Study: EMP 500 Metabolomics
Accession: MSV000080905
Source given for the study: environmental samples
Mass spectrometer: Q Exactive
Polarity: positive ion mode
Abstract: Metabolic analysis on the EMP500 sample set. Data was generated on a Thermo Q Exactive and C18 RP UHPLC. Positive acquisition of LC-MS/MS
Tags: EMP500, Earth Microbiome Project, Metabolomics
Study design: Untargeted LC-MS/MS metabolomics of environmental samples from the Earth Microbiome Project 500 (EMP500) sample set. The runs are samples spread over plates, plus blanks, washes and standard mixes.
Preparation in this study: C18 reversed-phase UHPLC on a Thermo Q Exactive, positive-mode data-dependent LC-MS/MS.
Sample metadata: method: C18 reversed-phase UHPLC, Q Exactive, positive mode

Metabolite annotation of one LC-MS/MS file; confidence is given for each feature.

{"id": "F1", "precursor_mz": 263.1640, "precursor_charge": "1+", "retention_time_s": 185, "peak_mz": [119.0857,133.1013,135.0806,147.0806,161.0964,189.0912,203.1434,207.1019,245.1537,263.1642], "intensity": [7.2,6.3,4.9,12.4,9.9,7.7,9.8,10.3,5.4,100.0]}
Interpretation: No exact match. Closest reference: Terrecyclic Acid, C=C1C(=O)CC2C3CCC(C(=O)O)C12CC3(C)C ([M+H]+ 249.1485), shifted by +14.0157 (+CH2). Ion C16H23O3+, neutral C16H22O3. The formula is firmer than the structure.
Peaks: 263.1642 C16H23O3+ (precursor); 245.1537 C16H21O2+; 207.1019 C12H15O3+; 203.1434 C14H19O+; 189.0912 C12H13O2+; 161.0964 C11H13O+; 147.0806 C10H11O+; 133.1013 C10H13+; 119.0857 C9H11+

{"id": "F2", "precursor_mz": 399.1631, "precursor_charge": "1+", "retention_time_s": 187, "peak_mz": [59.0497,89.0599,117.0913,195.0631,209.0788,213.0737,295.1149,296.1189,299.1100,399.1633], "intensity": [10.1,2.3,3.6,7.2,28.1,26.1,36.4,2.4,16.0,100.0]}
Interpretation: C17H28NaO9+; most likely C17H28O9 as [M+Na]+. No structure assigned. Confidence 0.97.
Peaks: 399.1633 C17H28NaO9+ (precursor); 299.1100 C12H20NaO7+; 295.1149 C13H20NaO6+; 213.0737 C8H14NaO5+; 209.0788 C9H14NaO4+; 195.0631 C8H12NaO4+; 117.0913 C6H13O2+; 89.0599 C4H9O2+; 59.0497 C3H7O+
Chance of each structure for C17H28O9 [M+Na]+: 0.20 COC(=O)CC(C)OC(=O)CC(C)OC(=O)CC(C)OC(=O)CC(C)O (in silico); 0.80 something else

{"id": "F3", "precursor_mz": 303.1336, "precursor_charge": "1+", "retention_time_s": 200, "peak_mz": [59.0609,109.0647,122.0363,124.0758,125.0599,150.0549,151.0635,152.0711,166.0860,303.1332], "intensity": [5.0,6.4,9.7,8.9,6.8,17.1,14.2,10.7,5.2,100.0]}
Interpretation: Ion formula C16H19N2O4+; adduct and structure open. Confidence 0.99.
Peaks: 303.1332 C16H19N2O4+ (precursor); 166.0860 C9H12NO2+; 152.0711 C8H10NO2+; 151.0635 C8H9NO2+•; 150.0549 C8H8NO2+; 125.0599 C7H9O2+; 124.0758 C7H10NO+; 122.0363 C7H6O2+•; 109.0647 C7H9O+; 59.0609 C2H7N2+

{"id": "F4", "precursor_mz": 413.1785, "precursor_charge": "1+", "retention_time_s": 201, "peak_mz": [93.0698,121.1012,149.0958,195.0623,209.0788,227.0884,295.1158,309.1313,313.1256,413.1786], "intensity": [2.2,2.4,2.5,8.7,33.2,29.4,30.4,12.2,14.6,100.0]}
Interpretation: C18H30NaO9+; most likely C18H30O9 as [M+Na]+. No structure assigned. Confidence 0.96.
Peaks: 413.1786 C18H30NaO9+ (precursor); 313.1256 C13H22NaO7+; 309.1313 C14H22NaO6+; 295.1158 C13H20NaO6+; 227.0884 C9H16NaO5+; 209.0788 C9H14NaO4+; 195.0623 C8H12NaO4+; 149.0958 C10H13O+; 121.1012 C9H13+; 93.0698 C7H9+

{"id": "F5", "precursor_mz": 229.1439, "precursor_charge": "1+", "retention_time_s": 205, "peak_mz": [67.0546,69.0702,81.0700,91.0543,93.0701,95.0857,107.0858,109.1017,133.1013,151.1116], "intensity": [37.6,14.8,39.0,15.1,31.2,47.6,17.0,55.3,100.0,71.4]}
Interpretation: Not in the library, but it fragments like 10-Methoxy-10-oxodecanoic acid (COC(=O)CCCCCCCCC(=O)O) offset by +12.0000 = +C. Likely C12H20O4, observed as [M+H]+. The formula is firmer than the structure.
Peaks: 151.1116 C10H15O+; 133.1013 C10H13+; 109.1017 C8H13+; 107.0858 C8H11+; 95.0857 C7H11+; 93.0701 C7H9+; 91.0543 C7H7+; 81.0700 C6H9+; 69.0702 C5H9+; 67.0546 C5H7+

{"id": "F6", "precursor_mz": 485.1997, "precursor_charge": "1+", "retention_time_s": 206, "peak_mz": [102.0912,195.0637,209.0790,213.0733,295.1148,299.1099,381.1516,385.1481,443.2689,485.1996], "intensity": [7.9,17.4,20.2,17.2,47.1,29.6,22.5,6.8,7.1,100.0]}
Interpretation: C21H34NaO11+; most likely C21H34O11 as [M+Na]+. No structure assigned. Confidence 0.99.
Peaks: 485.1996 C21H34NaO11+ (precursor); 381.1516 C17H26NaO8+; 299.1099 C12H20NaO7+; 295.1148 C13H20NaO6+; 213.0733 C8H14NaO5+; 209.0790 C9H14NaO4+; 195.0637 C8H12NaO4+
Chance of each structure for C21H34O11 [M+Na]+: 0.23 COC(=O)CC(C)OC(=O)CC(C)OC(=O)CC(C)OC(=O)CC(C)OC(=O)CC(C)O (in silico); 0.77 something else

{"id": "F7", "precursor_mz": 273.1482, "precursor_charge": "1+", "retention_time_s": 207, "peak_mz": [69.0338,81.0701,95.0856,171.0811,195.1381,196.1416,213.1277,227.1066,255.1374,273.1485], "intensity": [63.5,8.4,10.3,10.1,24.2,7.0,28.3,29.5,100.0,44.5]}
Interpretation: Ion formula C17H21O3+; adduct and structure open. Confidence 0.99.
Peaks: 273.1485 C17H21O3+ (precursor); 255.1374 C17H19O2+; 227.1066 C15H15O2+; 213.1277 C15H17O+; 171.0811 C12H11O+; 95.0856 C7H11+; 81.0701 C6H9+; 69.0338 C4H5O+

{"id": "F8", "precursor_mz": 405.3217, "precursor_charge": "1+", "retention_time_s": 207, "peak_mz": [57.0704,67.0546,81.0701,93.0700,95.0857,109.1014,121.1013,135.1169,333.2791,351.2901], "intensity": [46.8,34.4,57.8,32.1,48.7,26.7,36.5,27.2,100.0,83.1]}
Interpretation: C22H45O6+; most likely C22H44O6 as [M+H]+. No structure assigned. Confidence 0.98.
Peaks: 351.2901 C22H39O3+; 333.2791 C22H37O2+; 135.1169 C10H15+; 121.1013 C9H13+; 109.1014 C8H13+; 95.0857 C7H11+; 93.0700 C7H9+; 81.0701 C6H9+; 67.0546 C5H7+; 57.0704 C4H9+
Chance of each structure for C22H44O6 [M+H]+: 0.07 CCCCCCCC(O)C(O)CCC(O)C(O)CCCCCCCCC(=O)O (in silico); 0.07 3,5,10,14,15-pentahydroxy-12,16-dimethylicosan-2-one, CCCCC(C)C(O)C(O)CC(C)CC(O)CCCCC(O)CC(O)C(C)=O; 0.07 9,10,12,13-tetrahydroxydocosanoic acid, CCCCCCCCCC(O)C(O)CC(O)C(O)CCCCCCCC(=O)O; 0.79 something else
